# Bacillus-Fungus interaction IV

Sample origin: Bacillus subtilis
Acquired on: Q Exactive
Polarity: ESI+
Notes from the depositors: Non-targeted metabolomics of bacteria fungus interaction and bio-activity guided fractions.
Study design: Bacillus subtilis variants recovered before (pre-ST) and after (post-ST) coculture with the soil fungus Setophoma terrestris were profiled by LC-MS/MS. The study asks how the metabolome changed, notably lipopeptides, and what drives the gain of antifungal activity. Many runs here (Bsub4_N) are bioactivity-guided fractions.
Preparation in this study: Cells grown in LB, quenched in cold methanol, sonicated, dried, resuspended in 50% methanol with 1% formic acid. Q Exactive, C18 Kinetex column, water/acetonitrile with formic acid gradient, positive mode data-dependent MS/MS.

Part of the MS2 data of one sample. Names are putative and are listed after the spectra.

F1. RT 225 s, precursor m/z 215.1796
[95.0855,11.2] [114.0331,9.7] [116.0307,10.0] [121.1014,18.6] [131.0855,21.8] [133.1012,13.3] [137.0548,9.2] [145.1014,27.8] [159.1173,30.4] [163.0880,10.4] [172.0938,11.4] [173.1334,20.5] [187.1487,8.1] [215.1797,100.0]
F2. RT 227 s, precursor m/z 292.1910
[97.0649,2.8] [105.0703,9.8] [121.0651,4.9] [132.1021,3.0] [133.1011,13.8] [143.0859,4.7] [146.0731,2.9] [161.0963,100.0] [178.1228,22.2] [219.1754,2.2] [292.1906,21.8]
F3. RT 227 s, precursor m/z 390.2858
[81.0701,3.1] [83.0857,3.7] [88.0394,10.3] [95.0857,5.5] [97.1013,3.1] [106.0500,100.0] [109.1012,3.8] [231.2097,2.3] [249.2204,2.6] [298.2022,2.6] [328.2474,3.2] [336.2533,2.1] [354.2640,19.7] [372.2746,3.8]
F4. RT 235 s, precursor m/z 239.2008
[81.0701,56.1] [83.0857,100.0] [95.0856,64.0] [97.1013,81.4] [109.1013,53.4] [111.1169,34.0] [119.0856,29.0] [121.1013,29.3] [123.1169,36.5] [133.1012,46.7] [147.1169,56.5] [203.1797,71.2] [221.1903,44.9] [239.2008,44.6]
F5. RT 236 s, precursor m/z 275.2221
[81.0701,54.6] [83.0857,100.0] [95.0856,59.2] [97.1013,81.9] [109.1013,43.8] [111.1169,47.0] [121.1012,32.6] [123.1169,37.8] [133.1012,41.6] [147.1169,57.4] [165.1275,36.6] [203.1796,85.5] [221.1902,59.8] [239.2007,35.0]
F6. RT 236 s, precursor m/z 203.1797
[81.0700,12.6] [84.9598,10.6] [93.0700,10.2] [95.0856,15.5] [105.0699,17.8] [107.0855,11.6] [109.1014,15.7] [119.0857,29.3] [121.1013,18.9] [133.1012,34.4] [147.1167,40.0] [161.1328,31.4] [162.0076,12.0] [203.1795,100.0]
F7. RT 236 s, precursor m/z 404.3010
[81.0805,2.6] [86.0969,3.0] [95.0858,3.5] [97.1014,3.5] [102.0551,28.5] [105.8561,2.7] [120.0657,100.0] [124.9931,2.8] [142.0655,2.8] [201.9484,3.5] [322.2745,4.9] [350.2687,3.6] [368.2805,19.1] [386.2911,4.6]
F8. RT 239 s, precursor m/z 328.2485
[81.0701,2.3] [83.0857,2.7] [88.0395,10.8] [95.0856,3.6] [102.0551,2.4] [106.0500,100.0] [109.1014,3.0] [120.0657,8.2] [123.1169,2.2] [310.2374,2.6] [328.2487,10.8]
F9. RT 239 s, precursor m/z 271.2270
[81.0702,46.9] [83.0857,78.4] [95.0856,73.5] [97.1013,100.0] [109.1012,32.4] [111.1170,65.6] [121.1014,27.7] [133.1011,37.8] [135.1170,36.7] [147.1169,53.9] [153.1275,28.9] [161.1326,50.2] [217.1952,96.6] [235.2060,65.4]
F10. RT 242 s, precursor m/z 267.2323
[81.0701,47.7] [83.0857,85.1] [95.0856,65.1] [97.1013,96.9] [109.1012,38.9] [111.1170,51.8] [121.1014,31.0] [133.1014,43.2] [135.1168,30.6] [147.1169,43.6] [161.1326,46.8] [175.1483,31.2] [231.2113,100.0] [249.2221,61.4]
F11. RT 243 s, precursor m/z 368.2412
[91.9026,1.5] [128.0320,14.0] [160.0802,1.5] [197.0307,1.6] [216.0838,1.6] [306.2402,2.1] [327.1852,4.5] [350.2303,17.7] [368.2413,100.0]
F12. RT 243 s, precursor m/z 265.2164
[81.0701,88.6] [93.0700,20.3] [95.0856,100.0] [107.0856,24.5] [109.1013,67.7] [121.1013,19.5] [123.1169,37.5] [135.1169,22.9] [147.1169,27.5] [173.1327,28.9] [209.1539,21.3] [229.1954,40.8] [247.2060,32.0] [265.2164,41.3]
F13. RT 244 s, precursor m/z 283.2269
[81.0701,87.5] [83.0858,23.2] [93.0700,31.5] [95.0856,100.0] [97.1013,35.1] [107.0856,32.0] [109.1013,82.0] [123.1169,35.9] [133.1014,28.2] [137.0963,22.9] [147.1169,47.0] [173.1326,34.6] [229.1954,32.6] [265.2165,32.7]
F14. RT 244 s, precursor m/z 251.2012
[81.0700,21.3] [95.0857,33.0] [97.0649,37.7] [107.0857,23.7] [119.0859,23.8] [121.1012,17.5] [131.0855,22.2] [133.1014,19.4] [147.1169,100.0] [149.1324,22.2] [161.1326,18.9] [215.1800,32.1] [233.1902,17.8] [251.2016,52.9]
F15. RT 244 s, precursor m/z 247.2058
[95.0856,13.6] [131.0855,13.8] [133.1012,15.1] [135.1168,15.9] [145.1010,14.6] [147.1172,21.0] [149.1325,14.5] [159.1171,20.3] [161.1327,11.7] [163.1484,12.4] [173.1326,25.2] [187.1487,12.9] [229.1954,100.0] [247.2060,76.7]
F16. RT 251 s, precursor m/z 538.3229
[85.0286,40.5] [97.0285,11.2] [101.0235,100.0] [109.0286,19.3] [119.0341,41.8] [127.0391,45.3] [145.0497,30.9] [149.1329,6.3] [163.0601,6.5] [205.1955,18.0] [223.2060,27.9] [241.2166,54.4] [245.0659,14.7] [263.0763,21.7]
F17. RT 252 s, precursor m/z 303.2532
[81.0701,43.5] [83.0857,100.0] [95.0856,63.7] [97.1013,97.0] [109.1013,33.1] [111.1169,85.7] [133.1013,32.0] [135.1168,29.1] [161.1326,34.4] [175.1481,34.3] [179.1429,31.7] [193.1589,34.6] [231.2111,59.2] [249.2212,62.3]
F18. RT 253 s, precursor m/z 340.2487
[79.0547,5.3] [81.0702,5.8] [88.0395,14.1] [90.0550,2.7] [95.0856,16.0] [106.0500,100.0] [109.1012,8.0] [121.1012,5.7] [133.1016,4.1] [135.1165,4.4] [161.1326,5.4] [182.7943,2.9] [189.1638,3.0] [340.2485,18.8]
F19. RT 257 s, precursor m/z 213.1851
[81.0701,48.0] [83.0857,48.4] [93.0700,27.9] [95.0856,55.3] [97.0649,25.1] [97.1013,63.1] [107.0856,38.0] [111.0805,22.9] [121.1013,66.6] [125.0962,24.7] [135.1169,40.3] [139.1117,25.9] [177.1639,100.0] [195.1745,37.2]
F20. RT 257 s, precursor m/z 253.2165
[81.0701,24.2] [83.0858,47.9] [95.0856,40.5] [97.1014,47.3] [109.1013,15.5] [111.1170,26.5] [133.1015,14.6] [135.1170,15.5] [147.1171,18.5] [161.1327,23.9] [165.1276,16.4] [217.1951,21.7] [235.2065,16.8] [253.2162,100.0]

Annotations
F1 (215.1796): Composition C16H23+; not identified further.
Peaks:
- 95.0855 = C7H11+
- 121.1014 = C9H13+ loss of C7H10
- 131.0855 = C10H11+ loss of C6H12
- 133.1012 = C10H13+ loss of C6H10
- 145.1014 = C11H13+ loss of C5H10
- 159.1173 = C12H15+ loss of C4H8
- 173.1334 = C13H17+ loss of C3H6
- 187.1487 = C14H19+ loss of C2H4
- 215.1797 = C16H23+ precursor
F2 (292.1910): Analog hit: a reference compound | CCC(=O)NC1CCc2cccc(OC)c2C1 | [M+H]+ | delta +58.0419 | +C3H6O. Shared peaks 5, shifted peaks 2. So [M+H]+ of C17H25NO3. The scaffold is a hypothesis.
Peaks:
- 105.0703 = C8H9+
- 121.0651 = C8H9O+
- 132.1021 = C6H14NO2+
- 133.1011 = C10H13+
- 161.0963 = C11H13O+
- 178.1228 = C11H16NO+
- 219.1754 = C15H23O+ loss of C2H3NO2
- 292.1906 = C17H26NO3+ precursor
F3 (390.2858): Likely formula C20H39NO6 ([M+H]+, ion C20H40NO6+).
Peaks:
- 88.0394 = C3H6NO2+
- 95.0857 = C7H11+
- 106.0500 = C3H8NO3+
- 354.2640 = C20H36NO4+ loss of 2 H2O
F4 (239.2008): Level 3: related to FA 18:2, with -C3H6 (-42.0470 Da). (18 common, 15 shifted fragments) Ion C15H27O2+, neutral C15H26O2. Reads as C3H6 fewer (shorter chain). Treat the relationship as a lead only. Co-elutes with F5, which gives this ion as a fragment: possibly formed in the source.
Peaks:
- 81.0701 = C6H9+
- 83.0857 = C6H11+
- 95.0856 = C7H11+
- 97.1013 = C7H13+
- 109.1013 = C8H13+
- 111.1169 = C8H15+
- 119.0856 = C9H11+
- 121.1013 = C9H13+
- 123.1169 = C9H15+
- 203.1797 = C15H23+ loss of 2 H2O
- 221.1903 = C15H25O+ loss of H2O
- 239.2008 = C15H27O2+ precursor
F5 (275.2221): Likely formula C15H30O4 ([M+H]+, ion C15H31O4+).
Peaks:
- 81.0701 = C6H9+
- 83.0857 = C6H11+
- 95.0856 = C7H11+
- 97.1013 = C7H13+
- 109.1013 = C8H13+
- 111.1169 = C8H15+
- 121.1012 = C9H13+
- 123.1169 = C9H15+
- 133.1012 = C10H13+
- 147.1169 = C11H15+
- 203.1796 = C15H23+ loss of H8O4
- 221.1902 = C15H25O+ loss of 3 H2O
- 239.2007 = C15H27O2+ loss of 2 H2O
F6 (203.1797): Composition C15H23+; not identified further.
Peaks:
- 81.0700 = C6H9+
- 93.0700 = C7H9+
- 95.0856 = C7H11+
- 105.0699 = C8H9+ loss of C7H14
- 107.0855 = C8H11+ loss of C7H12
- 109.1014 = C8H13+ loss of C7H10
- 119.0857 = C9H11+ loss of C6H12
- 121.1013 = C9H13+ loss of C6H10
- 133.1012 = C10H13+ loss of C5H10
- 147.1167 = C11H15+ loss of C4H8
- 161.1328 = C12H17+ loss of C3H6
- 203.1795 = C15H23+ precursor
F7 (404.3010): Likely formula C21H41NO6 ([M+H]+, ion C21H42NO6+).
Peaks:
- 102.0551 = C4H8NO2+
- 120.0657 = C4H10NO3+
- 322.2745 = C20H36NO2+ loss of CH6O4
- 368.2805 = C21H38NO4+ loss of 2 H2O
- 386.2911 = C21H40NO5+ loss of H2O
F8 (328.2485): Likely formula C18H33NO4 ([M+H]+, ion C18H34NO4+). Likely class: Carboxylic acids and derivatives.
Peaks:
- 88.0395 = C3H6NO2+
- 106.0500 = C3H8NO3+
- 120.0657 = C4H10NO3+
- 328.2487 = C18H34NO4+ precursor
F9 (271.2270): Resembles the [M+H]+ spectrum of 12-Hydroxy lauric acid (O=C(O)CCCCCCCCCCCO, m/z 217.1798); the precursor differs by +C4H6. 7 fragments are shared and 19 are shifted. That gives C16H30O3 ([M+H]+). The formula is firmer than the structure.
Peaks:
- 81.0702 = C6H9+
- 83.0857 = C6H11+
- 95.0856 = C7H11+
- 97.1013 = C7H13+
- 109.1012 = C8H13+
- 111.1170 = C8H15+
- 121.1014 = C9H13+
- 133.1011 = C10H13+
- 135.1170 = C10H15+
- 147.1169 = C11H15+
- 153.1275 = C10H17O+
- 217.1952 = C16H25+ loss of 3 H2O
- 235.2060 = C16H27O+ loss of 2 H2O
F10 (267.2323): Level 3: related to FA 18:2, with -CH2 (-14.0157 Da). (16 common, 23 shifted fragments) That gives C17H30O2 ([M+H]+). Probably one CH2 fewer (demethylated form or lower homolog); the site is not known.
Peaks:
- 81.0701 = C6H9+
- 83.0857 = C6H11+
- 95.0856 = C7H11+
- 97.1013 = C7H13+
- 109.1012 = C8H13+
- 111.1170 = C8H15+
- 121.1014 = C9H13+
- 133.1014 = C10H13+
- 135.1168 = C10H15+
- 231.2113 = C17H27+ loss of 2 H2O
- 249.2221 = C17H29O+ loss of H2O
F11 (368.2412): Likely formula C18H35NO5 ([M+Na]+, ion C18H35NNaO5+).
Ranked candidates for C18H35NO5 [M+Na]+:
- CCCCCCCCCCCCC(O)CC(=O)NC(CO)C(=O)O (in silico), p=0.05
- other, p=0.95
Peaks:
- 128.0320 = C3H7NNaO3+
- 216.0838 = C7H15NNaO5+
- 306.2402 = C17H33NNaO2+ loss of CH2O3
- 350.2303 = C18H33NNaO4+ loss of H2O
- 368.2413 = C18H35NNaO5+ precursor
F12 (265.2164): Composition C17H29O2+; not identified further. Likely class: Fatty Acyls. Co-elutes with F13, which gives this ion as a fragment: possibly formed in the source.
Peaks:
- 81.0701 = C6H9+
- 93.0700 = C7H9+
- 95.0856 = C7H11+
- 107.0856 = C8H11+
- 109.1013 = C8H13+
- 121.1013 = C9H13+
- 123.1169 = C9H15+
- 135.1169 = C10H15+
- 147.1169 = C11H15+
- 209.1539 = C13H21O2+ loss of C4H8
- 229.1954 = C17H25+ loss of 2 H2O
- 247.2060 = C17H27O+ loss of H2O
- 265.2164 = C17H29O2+ precursor
F13 (283.2269): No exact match. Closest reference: FA 18:2;O3 ([M+H-H2O]+ 311.2217), shifted by -27.9949 (-CO). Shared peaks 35, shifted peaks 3. Ion formula C17H31O3+. The scaffold is a hypothesis.
Peaks:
- 81.0701 = C6H9+
- 83.0858 = C6H11+
- 93.0700 = C7H9+
- 95.0856 = C7H11+
- 97.1013 = C7H13+
- 107.0856 = C8H11+
- 109.1013 = C8H13+
- 123.1169 = C9H15+
- 133.1014 = C10H13+
- 137.0963 = C9H13O+
- 147.1169 = C11H15+
- 229.1954 = C17H25+ loss of 3 H2O
- 265.2165 = C17H29O2+ loss of H2O
F14 (251.2012): Composition C16H27O2+; not identified further.
Peaks:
- 81.0700 = C6H9+
- 95.0857 = C7H11+
- 97.0649 = C6H9O+
- 107.0857 = C8H11+
- 119.0859 = C9H11+
- 121.1012 = C9H13+
- 131.0855 = C10H11+
- 133.1014 = C10H13+
- 147.1169 = C11H15+
- 149.1324 = C11H17+
- 161.1326 = C12H17+ loss of C4H10O2
- 215.1800 = C16H23+ loss of 2 H2O
- 233.1902 = C16H25O+ loss of H2O
- 251.2016 = C16H27O2+ precursor
F15 (247.2058): Composition C17H27O+; not identified further.
Peaks:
- 95.0856 = C7H11+
- 131.0855 = C10H11+
- 133.1012 = C10H13+
- 135.1168 = C10H15+
- 145.1010 = C11H13+
- 147.1172 = C11H15+
- 149.1325 = C11H17+ loss of C6H10O
- 159.1171 = C12H15+ loss of C5H12O
- 161.1327 = C12H17+ loss of C5H10O
- 163.1484 = C12H19+ loss of C5H8O
- 173.1326 = C13H17+ loss of C4H10O
- 187.1487 = C14H19+ loss of C3H8O
- 229.1954 = C17H25+ loss of H2O
- 247.2060 = C17H27O+ precursor
F16 (538.3229): Likely formula C25H44O11 ([M+NH4]+, ion C25H48NO11+).
Peaks:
- 85.0286 = C4H5O2+
- 97.0285 = C5H5O2+
- 101.0235 = C4H5O3+
- 109.0286 = C6H5O2+
- 119.0341 = C4H7O4+
- 127.0391 = C6H7O3+
- 145.0497 = C6H9O4+
- 149.1329 = C11H17+
- 163.0601 = C6H11O5+
- 205.1955 = C15H25+
- 223.2060 = C15H27O+
- 241.2166 = C15H29O2+
- 245.0659 = C10H13O7+
- 263.0763 = C10H15O8+
F17 (303.2532): Likely formula C17H34O4 ([M+H]+, ion C17H35O4+).
Peaks:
- 81.0701 = C6H9+
- 83.0857 = C6H11+
- 95.0856 = C7H11+
- 97.1013 = C7H13+
- 109.1013 = C8H13+
- 111.1169 = C8H15+
- 133.1013 = C10H13+
- 135.1168 = C10H15+
- 161.1326 = C12H17+
- 231.2111 = C17H27+ loss of H8O4
- 249.2212 = C17H29O+ loss of 3 H2O
F18 (340.2487): Composition C19H34NO4+; not identified further. Likely class: Carboxylic acids and derivatives.
Peaks:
- 79.0547 = C6H7+
- 81.0702 = C6H9+
- 88.0395 = C3H6NO2+
- 95.0856 = C7H11+
- 106.0500 = C3H8NO3+
- 109.1012 = C8H13+
- 121.1012 = C9H13+
- 133.1016 = C10H13+
- 135.1165 = C10H15+
- 161.1326 = C12H17+
- 340.2485 = C19H34NO4+ precursor
F19 (213.1851): delta-Tridecalactone, C13H24O2, [M+H]+, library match (level 2). SMILES CCCCCCCCC1CCCC(=O)O1.
Peaks:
- 81.0701 = C6H9+
- 83.0857 = C6H11+
- 93.0700 = C7H9+
- 95.0856 = C7H11+
- 97.1013 = C7H13+
- 107.0856 = C8H11+
- 125.0962 = C8H13O+ loss of C5H12O
- 135.1169 = C10H15+ loss of C3H10O2
- 139.1117 = C9H15O+ loss of C4H10O
- 177.1639 = C13H21+ loss of 2 H2O
- 195.1745 = C13H23O+ loss of H2O
F20 (253.2165): Composition C16H29O2+; not identified further. Likely class: Fatty Acyls.
Peaks:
- 81.0701 = C6H9+
- 83.0858 = C6H11+
- 95.0856 = C7H11+
- 97.1014 = C7H13+
- 109.1013 = C8H13+
- 111.1170 = C8H15+
- 133.1015 = C10H13+
- 135.1170 = C10H15+
- 165.1276 = C11H17O+ loss of C5H12O
- 217.1951 = C16H25+ loss of 2 H2O
- 235.2065 = C16H27O+ loss of H2O
- 253.2162 = C16H29O2+ precursor
